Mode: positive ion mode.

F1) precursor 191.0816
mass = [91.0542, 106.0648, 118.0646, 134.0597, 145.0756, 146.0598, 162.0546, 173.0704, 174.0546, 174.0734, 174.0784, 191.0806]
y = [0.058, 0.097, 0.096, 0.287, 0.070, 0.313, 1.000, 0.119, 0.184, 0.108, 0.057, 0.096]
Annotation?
C10H11N2O2+; most likely C10H10N2O2 as [M+H]+. No structure assigned. (p = 0.86). It comes off at 3.6 min.
Assigned peaks: 191.0806 precursor; 174.0546 C10H8NO2+ (NH3 lost); 173.0704 C10H9N2O+ (H2O lost); 162.0546 C9H8NO2+ (CH3N lost); 146.0598 C9H8NO+ (CH3NO lost); 145.0756 C9H9N2+ (CH2O2 lost); 134.0597 C8H8NO+ (C2H3NO lost); 118.0646 C8H8N+ (C2H3NO2 lost); 106.0648 C7H8N+ (C3H3NO2 lost); 91.0542 C7H7+

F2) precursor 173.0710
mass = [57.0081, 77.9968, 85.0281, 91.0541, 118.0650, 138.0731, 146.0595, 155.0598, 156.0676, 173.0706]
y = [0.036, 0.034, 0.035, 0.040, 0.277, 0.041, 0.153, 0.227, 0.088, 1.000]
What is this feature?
Composition C10H9N2O+; not identified further. (p = 1.00). It comes off at 3.6 min.
Assigned peaks: 173.0706 precursor; 156.0676 C10H8N2+•; 155.0598 C10H7N2+ (H2O lost); 146.0595 C9H8NO+ (HCN lost); 118.0650 C8H8N+ (C2HNO lost); 91.0541 C7H7+ (C3H2N2O lost); 77.9968 C4NO+ (C6H9N lost)

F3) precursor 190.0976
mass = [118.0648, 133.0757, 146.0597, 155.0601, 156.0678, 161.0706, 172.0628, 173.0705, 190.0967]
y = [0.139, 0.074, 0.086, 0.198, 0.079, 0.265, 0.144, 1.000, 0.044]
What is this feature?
C10H12N3O+; most likely C10H11N3O as [M+H]+. No structure assigned. (p = 0.76). It comes off at 3.6 min.
Assigned peaks: 190.0967 precursor; 173.0705 C10H9N2O+ (NH3 lost); 172.0628 C10H8N2O+•; 161.0706 C9H9N2O+ (CH3N lost); 155.0601 C10H7N2+ (H2O + NH3 lost); 146.0597 C9H8NO+ (CH4N2 lost); 133.0757 C8H9N2+ (C2H3NO lost); 118.0648 C8H8N+ (C2H4N2O lost)

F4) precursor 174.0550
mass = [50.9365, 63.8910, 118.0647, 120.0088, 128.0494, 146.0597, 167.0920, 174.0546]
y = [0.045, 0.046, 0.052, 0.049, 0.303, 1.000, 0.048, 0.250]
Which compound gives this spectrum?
Composition C10H8NO2+; not identified further. (p = 1.00). It comes off at 3.6 min.
Assigned peaks: 174.0546 precursor; 146.0597 C9H8NO+ (CO lost); 128.0494 C9H6N+ (CH2O2 lost); 118.0647 C8H8N+ (C2O2 lost)

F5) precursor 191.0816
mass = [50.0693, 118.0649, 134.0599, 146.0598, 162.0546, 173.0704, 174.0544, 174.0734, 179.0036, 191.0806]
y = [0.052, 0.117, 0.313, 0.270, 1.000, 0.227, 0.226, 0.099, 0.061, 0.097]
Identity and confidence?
C10H11N2O2+; most likely C10H10N2O2 as [M+H]+. No structure assigned. (p = 0.87). It comes off at 3.7 min.
Assigned peaks: 191.0806 precursor; 174.0544 C10H8NO2+ (NH3 lost); 173.0704 C10H9N2O+ (H2O lost); 162.0546 C9H8NO2+ (CH3N lost); 146.0598 C9H8NO+ (CH3NO lost); 134.0599 C8H8NO+ (C2H3NO lost); 118.0649 C8H8N+ (C2H3NO2 lost)

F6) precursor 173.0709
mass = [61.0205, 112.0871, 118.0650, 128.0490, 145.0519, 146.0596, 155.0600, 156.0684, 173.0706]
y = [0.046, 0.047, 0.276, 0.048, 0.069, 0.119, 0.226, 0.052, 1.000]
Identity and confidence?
Composition C10H9N2O+; not identified further. (p = 1.00). It comes off at 3.7 min.
Assigned peaks: 173.0706 precursor; 156.0684 C10H8N2+•; 155.0600 C10H7N2+ (H2O lost); 146.0596 C9H8NO+ (HCN lost); 145.0519 C9H7NO+•; 128.0490 C9H6N+ (CH3NO lost); 118.0650 C8H8N+ (C2HNO lost)

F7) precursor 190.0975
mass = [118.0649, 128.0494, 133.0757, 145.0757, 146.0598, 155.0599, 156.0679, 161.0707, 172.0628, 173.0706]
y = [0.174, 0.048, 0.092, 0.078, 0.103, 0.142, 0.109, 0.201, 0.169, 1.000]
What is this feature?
C10H12N3O+; most likely C10H11N3O as [M+H]+. No structure assigned. (p = 0.76). It comes off at 3.7 min.
Assigned peaks: 173.0706 C10H9N2O+ (NH3 lost); 172.0628 C10H8N2O+•; 161.0707 C9H9N2O+ (CH3N lost); 156.0679 C10H8N2+•; 155.0599 C10H7N2+ (H2O + NH3 lost); 146.0598 C9H8NO+ (CH4N2 lost); 145.0757 C9H9N2+ (CH3NO lost); 133.0757 C8H9N2+ (C2H3NO lost); 128.0494 C9H6N+ (CH6N2O lost); 118.0649 C8H8N+ (C2H4N2O lost)

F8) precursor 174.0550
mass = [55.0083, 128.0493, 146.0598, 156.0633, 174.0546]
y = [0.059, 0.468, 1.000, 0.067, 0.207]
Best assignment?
C10H8NO2+; most likely C10H7NO2 as [M+H]+. No structure assigned. (p = 0.98). It comes off at 3.7 min.
Chance of each structure for C10H7NO2 [M+H]+: 2-quinolinecarboxylic acid, O=C(O)c1ccc2ccccc2n1: 0.41; Quinoline-3-carboxylic acid, O=C(O)c1cnc2ccccc2c1: 0.11; N-Phenylmaleimide, O=C1C=CC(=O)N1c1ccccc1: 0.05; not listed: 0.43
Assigned peaks: 174.0546 precursor; 146.0598 C9H8NO+ (CO lost); 128.0493 C9H6N+ (CH2O2 lost)

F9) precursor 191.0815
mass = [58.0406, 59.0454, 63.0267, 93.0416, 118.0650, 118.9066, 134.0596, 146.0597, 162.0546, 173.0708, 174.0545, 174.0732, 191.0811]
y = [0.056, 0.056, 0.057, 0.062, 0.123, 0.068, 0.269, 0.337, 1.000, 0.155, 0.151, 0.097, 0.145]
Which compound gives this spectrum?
C10H11N2O2+; most likely C10H10N2O2 as [M+H]+. No structure assigned. (p = 0.86). It comes off at 3.8 min.
Assigned peaks: 191.0811 precursor; 174.0545 C10H8NO2+ (NH3 lost); 173.0708 C10H9N2O+ (H2O lost); 162.0546 C9H8NO2+ (CH3N lost); 146.0597 C9H8NO+ (CH3NO lost); 134.0596 C8H8NO+ (C2H3NO lost); 118.0650 C8H8N+ (C2H3NO2 lost)

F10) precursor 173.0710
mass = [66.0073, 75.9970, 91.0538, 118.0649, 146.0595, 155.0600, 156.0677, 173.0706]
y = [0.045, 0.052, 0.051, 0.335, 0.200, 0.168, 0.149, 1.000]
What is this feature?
Composition C10H9N2O+; not identified further. (p = 1.00). It comes off at 3.8 min.
Assigned peaks: 173.0706 precursor; 156.0677 C10H8N2+•; 155.0600 C10H7N2+ (H2O lost); 146.0595 C9H8NO+ (HCN lost); 118.0649 C8H8N+ (C2HNO lost); 91.0538 C7H7+ (C3H2N2O lost)

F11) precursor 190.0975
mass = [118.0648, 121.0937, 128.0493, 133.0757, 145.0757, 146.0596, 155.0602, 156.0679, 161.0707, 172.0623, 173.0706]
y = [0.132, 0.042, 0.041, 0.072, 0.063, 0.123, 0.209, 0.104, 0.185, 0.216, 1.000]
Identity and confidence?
C10H12N3O+; most likely C10H11N3O as [M+H]+. No structure assigned. (p = 0.76). It comes off at 3.8 min.
Assigned peaks: 173.0706 C10H9N2O+ (NH3 lost); 172.0623 C10H8N2O+•; 161.0707 C9H9N2O+ (CH3N lost); 156.0679 C10H8N2+•; 155.0602 C10H7N2+ (H2O + NH3 lost); 146.0596 C9H8NO+ (CH4N2 lost); 145.0757 C9H9N2+ (CH3NO lost); 133.0757 C8H9N2+ (C2H3NO lost); 128.0493 C9H6N+ (CH6N2O lost); 118.0648 C8H8N+ (C2H4N2O lost)

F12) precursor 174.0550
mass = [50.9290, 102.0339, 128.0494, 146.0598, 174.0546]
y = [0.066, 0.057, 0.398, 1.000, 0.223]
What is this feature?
C10H8NO2+; most likely C10H7NO2 as [M+H]+. No structure assigned. (p = 0.95). It comes off at 3.8 min.
Chance of each structure for C10H7NO2 [M+H]+: 2-quinolinecarboxylic acid, O=C(O)c1ccc2ccccc2n1: 0.38; Quinoline-3-carboxylic acid, O=C(O)c1cnc2ccccc2c1: 0.09; N-Phenylmaleimide, O=C1C=CC(=O)N1c1ccccc1: 0.04; not listed: 0.49
Assigned peaks: 174.0546 precursor; 146.0598 C9H8NO+ (CO lost); 128.0494 C9H6N+ (CH2O2 lost); 102.0339 C7H4N+ (C3H4O2 lost)

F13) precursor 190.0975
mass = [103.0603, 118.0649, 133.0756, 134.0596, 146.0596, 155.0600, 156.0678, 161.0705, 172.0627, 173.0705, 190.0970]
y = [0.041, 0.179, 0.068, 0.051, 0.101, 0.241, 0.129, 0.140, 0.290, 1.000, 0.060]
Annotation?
C10H12N3O+; most likely C10H11N3O as [M+H]+. No structure assigned. (p = 0.76). It comes off at 3.9 min.
Assigned peaks: 190.0970 precursor; 173.0705 C10H9N2O+ (NH3 lost); 172.0627 C10H8N2O+•; 161.0705 C9H9N2O+ (CH3N lost); 156.0678 C10H8N2+•; 155.0600 C10H7N2+ (H2O + NH3 lost); 146.0596 C9H8NO+ (CH4N2 lost); 134.0596 C8H8NO+ (C2H4N2 lost); 133.0756 C8H9N2+ (C2H3NO lost); 118.0649 C8H8N+ (C2H4N2O lost)

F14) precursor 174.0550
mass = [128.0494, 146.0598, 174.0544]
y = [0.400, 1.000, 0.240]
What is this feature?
C10H8NO2+; most likely C10H7NO2 as [M+H]+. No structure assigned. (p = 0.99). It comes off at 3.9 min.
Chance of each structure for C10H7NO2 [M+H]+: 2-quinolinecarboxylic acid, O=C(O)c1ccc2ccccc2n1: 0.47; not listed: 0.53
Assigned peaks: 174.0544 precursor; 146.0598 C9H8NO+ (CO lost); 128.0494 C9H6N+ (CH2O2 lost)

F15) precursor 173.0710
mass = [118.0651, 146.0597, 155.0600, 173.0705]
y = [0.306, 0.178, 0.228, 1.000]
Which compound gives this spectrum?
C10H9N2O+; most likely C10H8N2O as [M+H]+. No structure assigned. (p = 0.96). It comes off at 4.0 min.
Chance of each structure for C10H8N2O [M+H]+: 2-pyrimidin-4-ylphenol, Oc1ccccc1-c1ccncn1 (in silico): 0.07; 5-pyridin-2-yl-1H-pyridin-2-one, O=c1ccc(-c2ccccn2)c[nH]1: 0.03; not listed: 0.90
Assigned peaks: 173.0705 precursor; 155.0600 C10H7N2+ (H2O lost); 146.0597 C9H8NO+ (HCN lost); 118.0651 C8H8N+ (C2HNO lost)

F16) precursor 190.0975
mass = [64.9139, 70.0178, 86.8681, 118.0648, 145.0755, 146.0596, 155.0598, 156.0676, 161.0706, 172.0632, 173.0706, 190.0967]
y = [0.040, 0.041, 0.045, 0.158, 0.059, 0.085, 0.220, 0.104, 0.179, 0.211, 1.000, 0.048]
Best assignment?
C10H12N3O+; most likely C10H11N3O as [M+H]+. No structure assigned. (p = 0.76). It comes off at 4.0 min.
Assigned peaks: 190.0967 precursor; 173.0706 C10H9N2O+ (NH3 lost); 172.0632 C10H8N2O+•; 161.0706 C9H9N2O+ (CH3N lost); 156.0676 C10H8N2+•; 155.0598 C10H7N2+ (H2O + NH3 lost); 146.0596 C9H8NO+ (CH4N2 lost); 145.0755 C9H9N2+ (CH3NO lost); 118.0648 C8H8N+ (C2H4N2O lost)

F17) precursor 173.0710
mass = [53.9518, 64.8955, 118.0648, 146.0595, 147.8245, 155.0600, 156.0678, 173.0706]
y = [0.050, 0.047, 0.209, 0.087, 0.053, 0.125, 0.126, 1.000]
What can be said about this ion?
Composition C10H9N2O+; not identified further. (p = 1.00). It comes off at 4.0 min.
Assigned peaks: 173.0706 precursor; 156.0678 C10H8N2+•; 155.0600 C10H7N2+ (H2O lost); 146.0595 C9H8NO+ (HCN lost); 118.0648 C8H8N+ (C2HNO lost)

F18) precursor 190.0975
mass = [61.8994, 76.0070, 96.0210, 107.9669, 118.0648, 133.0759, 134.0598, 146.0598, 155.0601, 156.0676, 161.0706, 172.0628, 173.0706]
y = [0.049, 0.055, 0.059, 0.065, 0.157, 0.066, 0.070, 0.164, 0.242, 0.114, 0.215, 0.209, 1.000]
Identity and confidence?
C10H12N3O+; most likely C10H11N3O as [M+H]+. No structure assigned. (p = 0.75). It comes off at 4.1 min.
Assigned peaks: 173.0706 C10H9N2O+ (NH3 lost); 172.0628 C10H8N2O+•; 161.0706 C9H9N2O+ (CH3N lost); 156.0676 C10H8N2+•; 155.0601 C10H7N2+ (H2O + NH3 lost); 146.0598 C9H8NO+ (CH4N2 lost); 134.0598 C8H8NO+ (C2H4N2 lost); 133.0759 C8H9N2+ (C2H3NO lost); 118.0648 C8H8N+ (C2H4N2O lost)

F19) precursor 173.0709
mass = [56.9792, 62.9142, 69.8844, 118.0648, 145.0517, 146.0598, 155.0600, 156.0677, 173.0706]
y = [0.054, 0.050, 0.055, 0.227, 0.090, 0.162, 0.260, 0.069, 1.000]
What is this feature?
Composition C10H9N2O+; not identified further. (p = 1.00). It comes off at 4.1 min.
Assigned peaks: 173.0706 precursor; 156.0677 C10H8N2+•; 155.0600 C10H7N2+ (H2O lost); 146.0598 C9H8NO+ (HCN lost); 145.0517 C9H7NO+•; 118.0648 C8H8N+ (C2HNO lost)

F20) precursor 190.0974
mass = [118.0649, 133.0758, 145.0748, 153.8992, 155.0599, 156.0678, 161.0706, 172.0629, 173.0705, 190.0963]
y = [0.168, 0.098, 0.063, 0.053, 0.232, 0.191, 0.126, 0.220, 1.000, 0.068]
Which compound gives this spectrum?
C10H12N3O+; most likely C10H11N3O as [M+H]+. No structure assigned. (p = 0.76). It comes off at 4.2 min.
Assigned peaks: 190.0963 precursor; 173.0705 C10H9N2O+ (NH3 lost); 172.0629 C10H8N2O+•; 161.0706 C9H9N2O+ (CH3N lost); 156.0678 C10H8N2+•; 155.0599 C10H7N2+ (H2O + NH3 lost); 133.0758 C8H9N2+ (C2H3NO lost); 118.0649 C8H8N+ (C2H4N2O lost)

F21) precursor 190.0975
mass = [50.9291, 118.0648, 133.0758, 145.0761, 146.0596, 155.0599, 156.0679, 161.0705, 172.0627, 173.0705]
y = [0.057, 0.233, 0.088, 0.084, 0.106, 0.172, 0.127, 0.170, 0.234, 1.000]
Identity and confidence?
C10H12N3O+; most likely C10H11N3O as [M+H]+. No structure assigned. (p = 0.76). It comes off at 4.2 min.
Assigned peaks: 173.0705 C10H9N2O+ (NH3 lost); 172.0627 C10H8N2O+•; 161.0705 C9H9N2O+ (CH3N lost); 156.0679 C10H8N2+•; 155.0599 C10H7N2+ (H2O + NH3 lost); 146.0596 C9H8NO+ (CH4N2 lost); 145.0761 C9H9N2+ (CH3NO lost); 133.0758 C8H9N2+ (C2H3NO lost); 118.0648 C8H8N+ (C2H4N2O lost)

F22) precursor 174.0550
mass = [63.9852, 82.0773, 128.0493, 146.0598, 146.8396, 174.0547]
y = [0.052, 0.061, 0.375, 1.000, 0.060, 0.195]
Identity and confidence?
C10H8NO2+; most likely C10H7NO2 as [M+H]+. No structure assigned. (p = 0.98). It comes off at 4.3 min.
Chance of each structure for C10H7NO2 [M+H]+: 2-quinolinecarboxylic acid, O=C(O)c1ccc2ccccc2n1: 0.41; Quinoline-3-carboxylic acid, O=C(O)c1cnc2ccccc2c1: 0.18; N-Phenylmaleimide, O=C1C=CC(=O)N1c1ccccc1: 0.05; not listed: 0.36
Assigned peaks: 174.0547 precursor; 146.0598 C9H8NO+ (CO lost); 128.0493 C9H6N+ (CH2O2 lost)

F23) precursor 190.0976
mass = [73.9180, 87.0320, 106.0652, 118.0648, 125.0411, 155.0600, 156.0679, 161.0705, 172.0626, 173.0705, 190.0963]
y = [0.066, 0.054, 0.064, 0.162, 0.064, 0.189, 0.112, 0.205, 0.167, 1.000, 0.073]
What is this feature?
C10H12N3O+; most likely C10H11N3O as [M+H]+. No structure assigned. (p = 0.74). It comes off at 4.3 min.
Assigned peaks: 190.0963 precursor; 173.0705 C10H9N2O+ (NH3 lost); 172.0626 C10H8N2O+•; 161.0705 C9H9N2O+ (CH3N lost); 156.0679 C10H8N2+•; 155.0600 C10H7N2+ (H2O + NH3 lost); 118.0648 C8H8N+ (C2H4N2O lost); 106.0652 C7H8N+ (C3H4N2O lost)

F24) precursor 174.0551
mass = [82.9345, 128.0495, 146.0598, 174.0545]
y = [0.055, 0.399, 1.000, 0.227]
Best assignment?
C10H8NO2+; most likely C10H7NO2 as [M+H]+. No structure assigned. (p = 0.98). It comes off at 4.3 min.
Chance of each structure for C10H7NO2 [M+H]+: 2-quinolinecarboxylic acid, O=C(O)c1ccc2ccccc2n1: 0.41; N-Phenylmaleimide, O=C1C=CC(=O)N1c1ccccc1: 0.10; Quinoline-3-carboxylic acid, O=C(O)c1cnc2ccccc2c1: 0.09; not listed: 0.40
Assigned peaks: 174.0545 precursor; 146.0598 C9H8NO+ (CO lost); 128.0495 C9H6N+ (CH2O2 lost)

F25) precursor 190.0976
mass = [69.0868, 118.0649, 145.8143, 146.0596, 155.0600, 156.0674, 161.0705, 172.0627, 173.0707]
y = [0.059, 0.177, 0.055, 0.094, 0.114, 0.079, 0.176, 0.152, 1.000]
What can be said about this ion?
C10H12N3O+; most likely C10H11N3O as [M+H]+. No structure assigned. (p = 0.76). It comes off at 4.5 min.
Assigned peaks: 173.0707 C10H9N2O+ (NH3 lost); 172.0627 C10H8N2O+•; 161.0705 C9H9N2O+ (CH3N lost); 155.0600 C10H7N2+ (H2O + NH3 lost); 146.0596 C9H8NO+ (CH4N2 lost); 118.0649 C8H8N+ (C2H4N2O lost)

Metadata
MS platform: Thermo Fusion
This injection: material: metabolite standards; method: positive ion mode; run type: standard
Project: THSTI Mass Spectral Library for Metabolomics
